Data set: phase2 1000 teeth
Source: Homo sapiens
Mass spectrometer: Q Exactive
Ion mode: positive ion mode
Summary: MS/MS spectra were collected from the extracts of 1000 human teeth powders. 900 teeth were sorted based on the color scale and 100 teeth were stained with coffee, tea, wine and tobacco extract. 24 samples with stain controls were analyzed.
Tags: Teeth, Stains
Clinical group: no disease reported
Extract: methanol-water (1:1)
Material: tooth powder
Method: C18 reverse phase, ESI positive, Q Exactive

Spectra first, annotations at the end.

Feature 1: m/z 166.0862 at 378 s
strong (>30%): 120.081 [C8H10N+ (CH2O2 lost)] 122.096 [C8H12N+ (CO2 lost)] 148.076 [C9H10NO+ (H2O lost)] 166.086 [precursor]
medium (5-30%): 107.073 [C7H9N+•] 121.089 124.087 138.055 [C7H8NO2+ (C2H4 lost)] 142.967 151.063 [C8H9NO2+•]
weak (<5%): 80.948 107.049 [C7H7O+ (C2H5NO lost)] 125.071
Feature 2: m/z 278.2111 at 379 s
strong (>30%): 166.086 [C9H12NO2+ (*OC(=O)c1ccc(N(C)C)cc1)] 278.211 [precursor]
medium (5-30%): 151.063 [C8H9NO2+•]
Feature 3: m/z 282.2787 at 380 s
strong (>30%): 83.086 [C6H11+] 97.101 [C7H13+] 247.242 [C18H31+ (H2O + NH3 lost)] 282.279 [precursor]
medium (5-30%): 81.070 [C6H9+] 85.101 [C6H13+] 93.070 [C7H9+] 95.086 [C7H11+] 100.076 [C5H10NO+] 107.085 [C8H11+] 109.101 [C8H13+] 111.080 [C7H11O+] 111.117 [C8H15+] 114.091 [C6H12NO+] 121.101 [C9H13+] 125.096 [C8H13O+] 128.107 [C7H14NO+] 135.117 [C10H15+] 139.111 [C9H15O+] 149.133 [C11H17+] 163.149 265.252 [C18H33O+ (NH3 lost)]

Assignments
1 (166.0862): Composition C9H12NO2+; not identified further.
2 (278.2111): 2-Ethylhexyl 4-(dimethylamino)benzoate, CCCCC(CC)COC(=O)c1ccc(N(C)C)cc1; C17H27NO2, [M+H]+. No standard was run. Likely class: Benzene and substituted derivatives.
Ranked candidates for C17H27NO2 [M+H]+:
- 2-Ethylhexyl 4-(dimethylamino)benzoate, CCCCC(CC)COC(=O)c1ccc(N(C)C)cc1: 0.93
- other: 0.07
3 (282.2787): [M+H]+ of FA 18:1 amide, C18H35NO; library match, given at the level the spectrum supports. Belongs to fatty acid amide.
